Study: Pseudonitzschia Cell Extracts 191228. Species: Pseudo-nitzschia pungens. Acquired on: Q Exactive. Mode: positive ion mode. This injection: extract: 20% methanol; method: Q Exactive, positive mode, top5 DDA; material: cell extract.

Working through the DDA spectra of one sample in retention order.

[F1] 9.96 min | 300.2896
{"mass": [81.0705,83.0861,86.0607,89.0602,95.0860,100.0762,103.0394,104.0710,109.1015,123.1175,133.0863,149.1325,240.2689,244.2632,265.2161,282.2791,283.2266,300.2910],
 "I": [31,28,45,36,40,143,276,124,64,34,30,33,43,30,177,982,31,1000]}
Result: Ion C18H38NO2+, likely [M+H]+ of C18H37NO2; structure open.
Fragment ions: 86.0607 C4H8NO+; 95.0860 C7H11+; 100.0762 C5H10NO+; 104.0710 C4H10NO2+ (C14H28 lost); 109.1015 C8H13+ (C10H25NO2 lost); 240.2689 C16H34N+ (C2H4O2 lost); 282.2791 C18H36NO+ (H2O lost); 300.2910 C18H38NO2+ (precursor)

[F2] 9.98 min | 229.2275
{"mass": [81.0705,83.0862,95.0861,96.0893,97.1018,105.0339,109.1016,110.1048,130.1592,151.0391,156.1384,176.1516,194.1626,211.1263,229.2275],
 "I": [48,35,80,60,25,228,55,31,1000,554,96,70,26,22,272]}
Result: Ion C13H29N2O+, likely [M+H]+ of C13H28N2O; structure open.
Fragment ions: 81.0705 C6H9+ (C7H20N2O lost); 95.0861 C7H11+ (C6H18N2O lost); 109.1016 C8H13+ (C5H16N2O lost); 130.1592 C8H20N+ (C5H9NO lost); 156.1384 C9H18NO+ (C4H11N lost); 229.2275 C13H29N2O+ (precursor)
Chance of each structure for C13H28N2O [M+H]+: 1,1,3-tributylurea, CCCCNC(=O)N(CCCC)CCCC 22%; other 78%

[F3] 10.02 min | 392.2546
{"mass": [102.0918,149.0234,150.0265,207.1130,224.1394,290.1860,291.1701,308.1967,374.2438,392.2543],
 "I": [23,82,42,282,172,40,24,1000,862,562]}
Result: Ion C21H34N3O4+, likely [M+H]+ of C21H33N3O4; structure open.
Fragment ions: 149.0234 C8H5O3+; 207.1130 C11H15N2O2+ (C10H19NO2 lost); 224.1394 C11H18N3O2+ (C10H16O2 lost); 308.1967 C16H26N3O3+ (C5H8O lost); 374.2438 C21H32N3O3+ (H2O lost); 392.2543 C21H34N3O4+ (precursor)
Chance of each structure for C21H33N3O4 [M+H]+: CC(C)(C)C(=O)Nc1cc(NC(=O)C(C)(C)C)c(O)c(NC(=O)C(C)(C)C)c1 (in silico) 4%; CC(C)CC(=O)Nc1cc(NC(=O)CC(C)C)c(O)c(NC(=O)CC(C)C)c1 (in silico) 4%; CCCCC(=O)Nc1cc(NC(=O)CCCC)c(O)c(NC(=O)CCCC)c1 (in silico) 3%; other 89%

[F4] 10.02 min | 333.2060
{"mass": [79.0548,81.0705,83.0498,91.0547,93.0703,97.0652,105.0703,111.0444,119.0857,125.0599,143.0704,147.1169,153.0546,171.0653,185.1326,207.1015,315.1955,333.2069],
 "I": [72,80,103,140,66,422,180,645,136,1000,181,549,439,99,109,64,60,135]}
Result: Ion C20H29O4+, likely [M+H]+ of C20H28O4; structure open.
Fragment ions: 79.0548 C6H7+; 81.0705 C6H9+; 83.0498 C5H7O+; 91.0547 C7H7+; 93.0703 C7H9+; 97.0652 C6H9O+; 105.0703 C8H9+; 111.0444 C6H7O2+; 119.0857 C9H11+; 125.0599 C7H9O2+; 143.0704 C7H11O3+ (C13H18O lost); 147.1169 C11H15+ (C9H14O4 lost); 153.0546 C8H9O3+ (C12H20O lost); 171.0653 C8H11O4+ (C12H18 lost); 185.1326 C14H17+ (C6H12O4 lost); 207.1015 C12H15O3+ (C8H14O lost); 315.1955 C20H27O3+ (H2O lost); 333.2069 C20H29O4+ (precursor)

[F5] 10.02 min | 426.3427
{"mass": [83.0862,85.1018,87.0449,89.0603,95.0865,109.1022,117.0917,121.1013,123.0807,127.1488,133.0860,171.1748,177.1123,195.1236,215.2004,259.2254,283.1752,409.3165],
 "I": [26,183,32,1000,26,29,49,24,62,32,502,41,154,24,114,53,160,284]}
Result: Ion C21H48NO7+, likely [M+NH4]+ of C21H44O7; structure open. Class: Organooxygen compounds.
Fragment ions: 85.1018 C6H13+; 89.0603 C4H9O2+; 117.0917 C6H13O2+; 123.0807 C8H11O+; 133.0860 C6H13O3+; 171.1748 C11H23O+; 177.1123 C8H17O4+; 215.2004 C13H27O2+; 283.1752 C12H27O7+ (C9H21N lost); 409.3165 C21H45O7+ (NH3 lost)
Chance of each structure for C21H44O7 [M+NH4]+: CCCCCCCCCOCCOCCOCCOCCOCCOCCO 49%; other 51%

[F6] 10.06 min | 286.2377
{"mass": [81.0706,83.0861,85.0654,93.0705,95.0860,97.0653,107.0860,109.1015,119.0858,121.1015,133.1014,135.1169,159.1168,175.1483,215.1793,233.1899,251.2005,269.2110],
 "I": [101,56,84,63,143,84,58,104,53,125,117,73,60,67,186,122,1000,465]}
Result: Composition C16H32NO3+; not identified further.
Fragment ions: 81.0706 C6H9+; 83.0861 C6H11+; 85.0654 C5H9O+; 93.0705 C7H9+ (C9H23NO3 lost); 95.0860 C7H11+ (C9H21NO3 lost); 97.0653 C6H9O+ (C10H23NO2 lost); 107.0860 C8H11+ (C8H21NO3 lost); 109.1015 C8H13+ (C8H19NO3 lost); 119.0858 C9H11+ (C7H21NO3 lost); 121.1015 C9H13+ (C7H19NO3 lost); 133.1014 C10H13+ (C6H19NO3 lost); 135.1169 C10H15+ (C6H17NO3 lost); 175.1483 C13H19+ (C3H13NO3 lost); 215.1793 C16H23+ (H9NO3 lost); 233.1899 C16H25O+ (2 H2O + NH3 lost); 251.2005 C16H27O2+ (H2O + NH3 lost); 269.2110 C16H29O3+ (NH3 lost)

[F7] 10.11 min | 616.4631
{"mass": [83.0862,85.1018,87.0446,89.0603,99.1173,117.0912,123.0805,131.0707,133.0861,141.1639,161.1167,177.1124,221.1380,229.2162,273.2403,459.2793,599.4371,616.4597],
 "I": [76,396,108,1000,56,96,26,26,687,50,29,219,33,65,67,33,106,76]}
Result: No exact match. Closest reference: Polidocanol, CCCCCCCCCCCCOCCOCCOCCOCCOCCOCCOCCOCCOCCO ([M+NH4]+ 600.4681), shifted by +15.9949 (+O). Likely C30H62O11, observed as [M+NH4]+. Most simply an extra oxygen (hydroxylated or oxidized form), position undetermined. Treat the relationship as a lead only.
Fragment ions: 83.0862 C6H11+; 85.1018 C6H13+; 87.0446 C4H7O2+; 89.0603 C4H9O2+; 99.1173 C7H15+; 117.0912 C6H13O2+; 131.0707 C6H11O3+; 133.0861 C6H13O3+; 161.1167 C8H17O3+; 177.1124 C8H17O4+; 221.1380 C10H21O5+; 229.2162 C14H29O2+; 599.4371 C30H63O11+ (NH3 lost); 616.4597 C30H66NO11+ (precursor)

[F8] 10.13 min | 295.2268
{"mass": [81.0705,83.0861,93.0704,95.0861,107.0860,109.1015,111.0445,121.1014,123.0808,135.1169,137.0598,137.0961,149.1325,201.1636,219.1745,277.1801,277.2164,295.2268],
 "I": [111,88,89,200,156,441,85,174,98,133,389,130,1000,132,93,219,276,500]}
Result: Composition C18H31O3+; not identified further.
Fragment ions: 81.0705 C6H9+; 83.0861 C6H11+; 93.0704 C7H9+; 95.0861 C7H11+; 107.0860 C8H11+ (C10H20O3 lost); 109.1015 C8H13+ (C10H18O3 lost); 111.0445 C6H7O2+ (C12H24O lost); 121.1014 C9H13+ (C9H18O3 lost); 123.0808 C8H11O+ (C10H20O2 lost); 135.1169 C10H15+ (C8H16O3 lost); 137.0598 C8H9O2+ (C10H22O lost); 137.0961 C9H13O+ (C9H18O2 lost); 149.1325 C11H17+ (C7H14O3 lost); 201.1636 C15H21+ (C3H10O3 lost); 219.1745 C15H23O+ (C3H8O2 lost); 277.2164 C18H29O2+ (H2O lost); 295.2268 C18H31O3+ (precursor)

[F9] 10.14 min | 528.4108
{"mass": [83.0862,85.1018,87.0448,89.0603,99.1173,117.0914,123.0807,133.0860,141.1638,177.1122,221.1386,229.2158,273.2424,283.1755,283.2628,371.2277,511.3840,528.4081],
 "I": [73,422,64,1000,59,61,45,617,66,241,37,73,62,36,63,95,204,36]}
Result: Ion C26H58NO9+, likely [M+NH4]+ of C26H54O9; structure open. Class: Organooxygen compounds.
Fragment ions: 83.0862 C6H11+; 85.1018 C6H13+; 87.0448 C4H7O2+; 89.0603 C4H9O2+; 99.1173 C7H15+; 117.0914 C6H13O2+; 123.0807 C8H11O+; 133.0860 C6H13O3+; 141.1638 C10H21+; 177.1122 C8H17O4+; 229.2158 C14H29O2+; 273.2424 C16H33O3+; 371.2277 C16H35O9+ (C10H23N lost); 511.3840 C26H55O9+ (NH3 lost); 528.4081 C26H58NO9+ (precursor)
Chance of each structure for C26H54O9 [M+NH4]+: CCCCCCCCCCOCCOCCOCCOCCOCCOCCOCCOCCO 46%; CC(C)CCCCCCCOCCOCCOCCOCCOCCOCCOCCOCCO 5%; other 49%

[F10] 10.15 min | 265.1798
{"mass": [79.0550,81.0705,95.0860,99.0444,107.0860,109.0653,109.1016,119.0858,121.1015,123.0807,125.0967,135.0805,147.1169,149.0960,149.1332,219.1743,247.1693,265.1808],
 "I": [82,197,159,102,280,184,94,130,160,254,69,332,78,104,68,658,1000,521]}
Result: Composition C16H25O3+; not identified further.
Fragment ions: 79.0550 C6H7+ (C10H18O3 lost); 81.0705 C6H9+ (C10H16O3 lost); 95.0860 C7H11+ (C9H14O3 lost); 99.0444 C5H7O2+ (C11H18O lost); 107.0860 C8H11+ (C8H14O3 lost); 109.0653 C7H9O+ (C9H16O2 lost); 109.1016 C8H13+ (C8H12O3 lost); 119.0858 C9H11+ (C7H14O3 lost); 121.1015 C9H13+ (C7H12O3 lost); 123.0807 C8H11O+ (C8H14O2 lost); 125.0967 C8H13O+ (C8H12O2 lost); 135.0805 C9H11O+ (C7H14O2 lost); 147.1169 C11H15+ (C5H10O3 lost); 149.0960 C10H13O+ (C6H12O2 lost); 149.1332 C11H17+ (C5H8O3 lost); 219.1743 C15H23O+ (CH2O2 lost); 247.1693 C16H23O2+ (H2O lost); 265.1808 C16H25O3+ (precursor)

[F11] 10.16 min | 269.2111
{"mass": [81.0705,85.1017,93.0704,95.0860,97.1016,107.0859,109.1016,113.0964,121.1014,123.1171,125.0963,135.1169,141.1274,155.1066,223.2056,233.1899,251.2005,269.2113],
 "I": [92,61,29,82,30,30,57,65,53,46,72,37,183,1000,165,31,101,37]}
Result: Composition C16H29O3+; not identified further.
Fragment ions: 81.0705 C6H9+ (C10H20O3 lost); 85.1017 C6H13+ (C10H16O3 lost); 95.0860 C7H11+ (C9H18O3 lost); 109.1016 C8H13+ (C8H16O3 lost); 113.0964 C7H13O+ (C9H16O2 lost); 121.1014 C9H13+ (C7H16O3 lost); 123.1171 C9H15+ (C7H14O3 lost); 125.0963 C8H13O+ (C8H16O2 lost); 141.1274 C9H17O+ (C7H12O2 lost); 155.1066 C9H15O2+ (C7H14O lost); 223.2056 C15H27O+ (CH2O2 lost); 251.2005 C16H27O2+ (H2O lost); 269.2113 C16H29O3+ (precursor)

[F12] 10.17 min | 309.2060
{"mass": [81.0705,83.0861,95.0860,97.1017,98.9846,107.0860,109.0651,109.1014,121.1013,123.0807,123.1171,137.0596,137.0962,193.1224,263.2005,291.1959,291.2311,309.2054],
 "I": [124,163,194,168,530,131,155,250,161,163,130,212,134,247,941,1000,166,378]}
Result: Composition C18H29O4+; not identified further.
Fragment ions: 81.0705 C6H9+; 83.0861 C6H11+; 95.0860 C7H11+; 97.1017 C7H13+; 107.0860 C8H11+; 109.0651 C7H9O+; 109.1014 C8H13+; 121.1013 C9H13+ (C9H16O4 lost); 123.0807 C8H11O+ (C10H18O3 lost); 123.1171 C9H15+ (C9H14O4 lost); 137.0596 C8H9O2+ (C10H20O2 lost); 137.0962 C9H13O+ (C9H16O3 lost); 193.1224 C12H17O2+ (C6H12O2 lost); 263.2005 C17H27O2+ (CH2O2 lost); 291.1959 C18H27O3+ (H2O lost); 309.2054 C18H29O4+ (precursor)

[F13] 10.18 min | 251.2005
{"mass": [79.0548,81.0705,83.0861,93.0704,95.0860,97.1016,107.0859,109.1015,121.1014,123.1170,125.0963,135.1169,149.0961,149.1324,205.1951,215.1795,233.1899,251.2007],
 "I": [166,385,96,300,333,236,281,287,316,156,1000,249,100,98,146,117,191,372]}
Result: Composition C16H27O2+; not identified further.
Fragment ions: 79.0548 C6H7+ (C10H20O2 lost); 81.0705 C6H9+ (C10H18O2 lost); 83.0861 C6H11+ (C10H16O2 lost); 93.0704 C7H9+ (C9H18O2 lost); 95.0860 C7H11+ (C9H16O2 lost); 97.1016 C7H13+ (C9H14O2 lost); 107.0859 C8H11+ (C8H16O2 lost); 109.1015 C8H13+ (C8H14O2 lost); 121.1014 C9H13+ (C7H14O2 lost); 123.1170 C9H15+ (C7H12O2 lost); 125.0963 C8H13O+ (C8H14O lost); 135.1169 C10H15+ (C6H12O2 lost); 149.0961 C10H13O+ (C6H14O lost); 149.1324 C11H17+ (C5H10O2 lost); 205.1951 C15H25+ (CH2O2 lost); 215.1795 C16H23+ (2 H2O lost); 233.1899 C16H25O+ (H2O lost); 251.2007 C16H27O2+ (precursor)

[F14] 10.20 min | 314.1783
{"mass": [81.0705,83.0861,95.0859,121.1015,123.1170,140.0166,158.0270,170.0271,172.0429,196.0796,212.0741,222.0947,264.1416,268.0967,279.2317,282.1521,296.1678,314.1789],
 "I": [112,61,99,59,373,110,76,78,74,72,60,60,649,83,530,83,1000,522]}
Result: Ion C16H28NO3S+, likely [M+H]+ of C16H27NO3S; structure open.
Fragment ions: 81.0705 C6H9+; 83.0861 C6H11+; 95.0859 C7H11+; 121.1015 C9H13+ (C7H15NO3S lost); 123.1170 C9H15+ (C7H13NO3S lost); 140.0166 C6H6NOS+ (C10H22O2 lost); 158.0270 C6H8NO2S+ (C10H20O lost); 170.0271 C7H8NO2S+ (C9H20O lost); 172.0429 C7H10NO2S+ (C9H18O lost); 196.0796 C10H14NOS+ (C6H14O2 lost); 212.0741 C10H14NO2S+ (C6H14O lost); 264.1416 C15H22NOS+ (CH6O2 lost); 282.1521 C15H24NO2S+ (CH4O lost); 296.1678 C16H26NO2S+ (H2O lost); 314.1789 C16H28NO3S+ (precursor)
Chance of each structure for C16H27NO3S [M+H]+: CCCCCCCCCCC(O)c1nc(C(=O)OC)cs1 (in silico) 8%; COC(=O)c1sccc1NCCC(C)CCCC(C)(C)O 6%; methyl 2-amino-5-(10-hydroxydecyl)thiophene-3-carboxylate, COC(=O)c1cc(CCCCCCCCCCO)sc1N 6%; other 80%

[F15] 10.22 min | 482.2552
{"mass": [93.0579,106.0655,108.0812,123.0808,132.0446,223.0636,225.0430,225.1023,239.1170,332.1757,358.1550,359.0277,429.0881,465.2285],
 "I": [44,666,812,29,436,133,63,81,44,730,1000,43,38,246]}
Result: Ion C29H32N5O2+, likely [M+NH4]+ of C29H28N4O2; structure open.
Fragment ions: 106.0655 C7H8N+; 108.0812 C7H10N+; 132.0446 C8H6NO+; 223.0636 C14H9NO2+•; 225.1023 C14H13N2O+; 332.1757 C21H22N3O+ (C8H10N2O lost); 358.1550 C22H20N3O2+ (C7H12N2 lost); 465.2285 C29H29N4O2+ (NH3 lost)
Chance of each structure for C29H28N4O2 [M+NH4]+: Cc1ccc(NC(=O)Nc2ccc(Cc3ccc(NC(=O)Nc4ccc(C)cc4)cc3)cc2)cc1 14%; Cc1cccc(NC(=O)Nc2ccc(Cc3ccc(NC(=O)Nc4cccc(C)c4)cc3)cc2)c1 7%; Cc1ccccc1NC(=O)Nc1ccc(Cc2ccc(NC(=O)Nc3ccccc3C)cc2)cc1 4%; other 75%

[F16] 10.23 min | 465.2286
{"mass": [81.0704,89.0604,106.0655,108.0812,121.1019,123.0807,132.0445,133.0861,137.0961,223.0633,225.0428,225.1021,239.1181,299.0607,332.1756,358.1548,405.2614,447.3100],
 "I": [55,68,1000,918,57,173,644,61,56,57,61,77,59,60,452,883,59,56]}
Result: Ion C29H29N4O2+, likely [M+H]+ of C29H28N4O2; structure open.
Fragment ions: 81.0704 C6H9+; 106.0655 C7H8N+; 108.0812 C7H10N+; 121.1019 C9H13+; 123.0807 C8H11O+; 132.0445 C8H6NO+; 137.0961 C9H13O+; 225.1021 C14H13N2O+; 239.1181 C15H15N2O+; 332.1756 C21H22N3O+ (C8H7NO lost); 358.1548 C22H20N3O2+ (C7H9N lost)
Chance of each structure for C29H28N4O2 [M+H]+: Cc1ccc(NC(=O)Nc2ccc(Cc3ccc(NC(=O)Nc4ccc(C)cc4)cc3)cc2)cc1 30%; Cc1cccc(NC(=O)Nc2ccc(Cc3ccc(NC(=O)Nc4cccc(C)c4)cc3)cc2)c1 22%; Cc1ccccc1NC(=O)Nc1ccc(Cc2ccc(NC(=O)Nc3ccccc3C)cc2)cc1 7%; other 41%

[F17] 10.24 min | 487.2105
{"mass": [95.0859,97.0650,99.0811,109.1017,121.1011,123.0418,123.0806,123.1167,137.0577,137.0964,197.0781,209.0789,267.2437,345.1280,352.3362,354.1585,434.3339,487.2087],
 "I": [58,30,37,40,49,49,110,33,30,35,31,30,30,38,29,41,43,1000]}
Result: Ion C29H28N4NaO2+, likely [M+Na]+ of C29H28N4O2; structure open. Class: Benzene and substituted derivatives. Another ion of the same compound would help confirm this.
Fragment ions: 95.0859 C7H11+; 97.0650 C6H9O+; 99.0811 C6H11O+; 109.1017 C8H13+; 121.1011 C9H13+; 123.0418 C5H8NaO2+; 123.0806 C8H11O+; 123.1167 C9H15+; 137.0577 C6H10NaO2+; 137.0964 C9H13O+; 345.1280 C26H17O+ (C3H11N4NaO lost); 354.1585 C21H21N3NaO+ (C8H7NO lost); 487.2087 C29H28N4NaO2+ (precursor)

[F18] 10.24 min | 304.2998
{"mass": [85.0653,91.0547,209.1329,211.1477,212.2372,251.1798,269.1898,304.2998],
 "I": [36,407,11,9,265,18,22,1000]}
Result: Composition C21H38N+; not identified further.
Fragment ions: 91.0547 C7H7+; 212.2372 C14H30N+ (C7H8 lost); 304.2998 C21H38N+ (precursor)

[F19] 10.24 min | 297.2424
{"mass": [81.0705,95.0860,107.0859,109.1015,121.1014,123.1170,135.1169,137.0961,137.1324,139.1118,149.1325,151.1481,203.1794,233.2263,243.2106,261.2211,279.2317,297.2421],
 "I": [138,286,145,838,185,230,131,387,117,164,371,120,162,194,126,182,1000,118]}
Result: Ion C18H33O3+, likely [M+H]+ of C18H32O3; structure open.
Fragment ions: 81.0705 C6H9+; 95.0860 C7H11+; 107.0859 C8H11+ (C10H22O3 lost); 109.1015 C8H13+ (C10H20O3 lost); 121.1014 C9H13+ (C9H20O3 lost); 123.1170 C9H15+ (C9H18O3 lost); 135.1169 C10H15+ (C8H18O3 lost); 137.0961 C9H13O+ (C9H20O2 lost); 137.1324 C10H17+ (C8H16O3 lost); 139.1118 C9H15O+ (C9H18O2 lost); 149.1325 C11H17+ (C7H16O3 lost); 151.1481 C11H19+ (C7H14O3 lost); 203.1794 C15H23+ (C3H10O3 lost); 233.2263 C17H29+ (CH2O2 + H2O lost); 243.2106 C18H27+ (3 H2O lost); 261.2211 C18H29O+ (2 H2O lost); 279.2317 C18H31O2+ (H2O lost); 297.2421 C18H33O3+ (precursor)

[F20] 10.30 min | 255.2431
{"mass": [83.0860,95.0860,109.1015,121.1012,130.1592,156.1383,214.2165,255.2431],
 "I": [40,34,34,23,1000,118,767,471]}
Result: Composition C15H31N2O+; not identified further.
Fragment ions: 130.1592 C8H20N+ (C7H11NO lost); 156.1383 C9H18NO+ (C6H13N lost); 214.2165 C13H28NO+ (C2H3N lost); 255.2431 C15H31N2O+ (precursor)

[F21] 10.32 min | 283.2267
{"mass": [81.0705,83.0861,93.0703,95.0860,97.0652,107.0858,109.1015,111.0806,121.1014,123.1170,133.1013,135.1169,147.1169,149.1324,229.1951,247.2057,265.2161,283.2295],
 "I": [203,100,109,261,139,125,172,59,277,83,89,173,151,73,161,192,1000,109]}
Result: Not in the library, but it fragments like FA 18:2;O offset by -14.0157 = -CH2. So [M+H]+ of C17H30O3. Probably one CH2 fewer (demethylated form or lower homolog); the site is not known. The scaffold is a hypothesis.
Fragment ions: 81.0705 C6H9+; 83.0861 C6H11+; 93.0703 C7H9+ (C10H22O3 lost); 95.0860 C7H11+ (C10H20O3 lost); 97.0652 C6H9O+ (C11H22O2 lost); 107.0858 C8H11+ (C9H20O3 lost); 109.1015 C8H13+ (C9H18O3 lost); 111.0806 C7H11O+ (C10H20O2 lost); 121.1014 C9H13+ (C8H18O3 lost); 123.1170 C9H15+ (C8H16O3 lost); 133.1013 C10H13+ (C7H18O3 lost); 135.1169 C10H15+ (C7H16O3 lost); 147.1169 C11H15+ (C6H16O3 lost); 149.1324 C11H17+ (C6H14O3 lost); 229.1951 C17H25+ (3 H2O lost); 247.2057 C17H27O+ (2 H2O lost); 265.2161 C17H29O2+ (H2O lost); 283.2295 C17H31O3+ (precursor)

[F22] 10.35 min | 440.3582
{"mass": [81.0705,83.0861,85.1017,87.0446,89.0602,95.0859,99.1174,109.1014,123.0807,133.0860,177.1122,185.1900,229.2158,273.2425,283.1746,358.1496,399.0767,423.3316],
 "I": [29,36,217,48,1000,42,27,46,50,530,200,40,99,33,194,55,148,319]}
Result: Ion C22H50NO7+, likely [M+NH4]+ of C22H46O7; structure open.
Fragment ions: 85.1017 C6H13+; 87.0446 C4H7O2+; 89.0602 C4H9O2+; 95.0859 C7H11+; 109.1014 C8H13+; 123.0807 C8H11O+; 133.0860 C6H13O3+; 177.1122 C8H17O4+; 229.2158 C14H29O2+; 423.3316 C22H47O7+ (NH3 lost)
Chance of each structure for C22H46O7 [M+NH4]+: CCCCCCCCCCOCCOCCOCCOCCOCCOCCO 45%; CC(C)CCCCCCCOCCOCCOCCOCCOCCOCCO 6%; other 49%

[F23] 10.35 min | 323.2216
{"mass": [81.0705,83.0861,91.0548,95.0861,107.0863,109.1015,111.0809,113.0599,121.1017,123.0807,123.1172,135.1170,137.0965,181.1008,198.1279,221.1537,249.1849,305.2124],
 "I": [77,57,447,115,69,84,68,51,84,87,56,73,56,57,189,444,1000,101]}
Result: Composition C19H31O4+; not identified further.
Fragment ions: 81.0705 C6H9+; 83.0861 C6H11+; 91.0548 C7H7+; 95.0861 C7H11+; 107.0863 C8H11+; 109.1015 C8H13+; 111.0809 C7H11O+; 113.0599 C6H9O2+; 121.1017 C9H13+; 123.0807 C8H11O+; 123.1172 C9H15+; 135.1170 C10H15+ (C9H16O4 lost); 137.0965 C9H13O+ (C10H18O3 lost); 221.1537 C14H21O2+ (C5H10O2 lost); 249.1849 C16H25O2+ (C3H6O2 lost); 305.2124 C19H29O3+ (H2O lost)

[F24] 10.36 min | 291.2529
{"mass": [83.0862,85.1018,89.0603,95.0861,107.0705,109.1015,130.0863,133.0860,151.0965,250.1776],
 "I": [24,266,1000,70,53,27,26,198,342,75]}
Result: Ion C16H35O4+, likely [M+H]+ of C16H34O4; structure open.
Fragment ions: 85.1018 C6H13+; 95.0861 C7H11+ (C9H24O4 lost); 107.0705 C4H11O3+ (C12H24O lost); 151.0965 C6H15O4+ (C10H20 lost)
Chance of each structure for C16H34O4 [M+H]+: 2-[2-(2-decoxyethoxy)ethoxy]ethanol, CCCCCCCCCCOCCOCCOCCO 30%; 2-[2-[2-(8-methylnonoxy)ethoxy]ethoxy]ethanol, CC(C)CCCCCCCOCCOCCOCCO 16%; 2-[2-[2-(7-methylnonoxy)ethoxy]ethoxy]ethanol, CCC(C)CCCCCCOCCOCCOCCO 6%; 2-[2-[2-(3-methylnonoxy)ethoxy]ethoxy]ethanol, CCCCCCC(C)CCOCCOCCOCCO 6%; other 42%

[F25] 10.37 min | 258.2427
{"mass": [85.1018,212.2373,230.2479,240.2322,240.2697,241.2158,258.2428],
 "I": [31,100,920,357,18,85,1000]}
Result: Composition C15H32NO2+; not identified further.
Fragment ions: 212.2373 C14H30N+ (CH2O2 lost); 230.2479 C14H32NO+ (CO lost); 240.2322 C15H30NO+ (H2O lost); 241.2158 C15H29O2+ (NH3 lost); 258.2428 C15H32NO2+ (precursor)

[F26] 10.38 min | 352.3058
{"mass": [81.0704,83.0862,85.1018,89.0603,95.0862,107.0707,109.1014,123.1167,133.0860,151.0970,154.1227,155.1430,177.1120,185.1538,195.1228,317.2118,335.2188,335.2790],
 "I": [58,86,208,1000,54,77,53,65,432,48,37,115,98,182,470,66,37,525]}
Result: Ion C18H42NO5+, likely [M+NH4]+ of C18H38O5; structure open.
Fragment ions: 81.0704 C6H9+; 83.0862 C6H11+; 85.1018 C6H13+; 95.0862 C7H11+; 107.0707 C4H11O3+; 109.1014 C8H13+; 123.1167 C9H15+; 151.0970 C6H15O4+; 155.1430 C10H19O+ (C8H23NO4 lost); 185.1538 C11H21O2+ (C7H21NO3 lost); 195.1228 C8H19O5+ (C10H23N lost); 335.2790 C18H39O5+ (NH3 lost)
Chance of each structure for C18H38O5 [M+NH4]+: 2-[2-[2-(2-decoxyethoxy)ethoxy]ethoxy]ethanol, CCCCCCCCCCOCCOCCOCCOCCO 37%; 2-[2-[2-[2-(8-methylnonoxy)ethoxy]ethoxy]ethoxy]ethanol, CC(C)CCCCCCCOCCOCCOCCOCCO 5%; other 58%

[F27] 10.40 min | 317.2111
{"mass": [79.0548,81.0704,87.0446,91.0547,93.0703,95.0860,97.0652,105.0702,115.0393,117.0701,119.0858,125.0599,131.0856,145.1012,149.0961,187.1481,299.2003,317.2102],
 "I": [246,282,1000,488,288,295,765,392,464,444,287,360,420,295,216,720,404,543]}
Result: Composition C20H29O3+; not identified further.
Fragment ions: 79.0548 C6H7+; 81.0704 C6H9+; 87.0446 C4H7O2+; 91.0547 C7H7+; 93.0703 C7H9+; 95.0860 C7H11+; 97.0652 C6H9O+; 105.0702 C8H9+; 115.0393 C5H7O3+; 117.0701 C9H9+; 119.0858 C9H11+ (C11H18O3 lost); 125.0599 C7H9O2+ (C13H20O lost); 131.0856 C10H11+ (C10H18O3 lost); 145.1012 C11H13+ (C9H16O3 lost); 149.0961 C10H13O+ (C10H16O2 lost); 187.1481 C14H19+ (C6H10O3 lost); 317.2102 C20H29O3+ (precursor)

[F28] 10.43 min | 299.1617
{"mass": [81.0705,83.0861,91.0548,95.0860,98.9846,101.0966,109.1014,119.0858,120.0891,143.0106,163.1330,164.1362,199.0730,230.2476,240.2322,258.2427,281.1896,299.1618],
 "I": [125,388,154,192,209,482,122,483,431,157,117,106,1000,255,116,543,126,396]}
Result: Composition C17H24NaO3+; not identified further. Another ion of the same compound would help confirm this.
Fragment ions: 81.0705 C6H9+; 83.0861 C6H11+; 91.0548 C7H7+; 95.0860 C7H11+; 101.0966 C6H13O+ (C11H11NaO2 lost); 109.1014 C8H13+ (C9H11NaO3 lost); 119.0858 C9H11+ (C8H13NaO3 lost); 143.0106 C7H4NaO2+ (C10H20O lost); 163.1330 C8H19O3+ (C9H5Na lost); 199.0730 C11H12NaO2+ (C6H12O lost); 299.1618 C17H24NaO3+ (precursor)

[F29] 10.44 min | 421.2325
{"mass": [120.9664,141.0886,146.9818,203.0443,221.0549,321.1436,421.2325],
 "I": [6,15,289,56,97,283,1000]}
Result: Ion C18H39NaO7P+, likely [M+Na]+ of C18H39O7P; structure open. Class: Organic phosphoric acids and derivatives.
Fragment ions: 141.0886 C6H14NaO2+; 146.9818 C2H5NaO4P+; 203.0443 C6H13NaO4P+; 221.0549 C6H15NaO5P+; 321.1436 C12H27NaO6P+ (C6H12O lost); 421.2325 C18H39NaO7P+ (precursor)
Chance of each structure for C18H39O7P [M+Na]+: Tri(butoxyethyl)phosphate, CCCCOCCOP(=O)(OCCOCCCC)OCCOCCCC 17%; other 83%
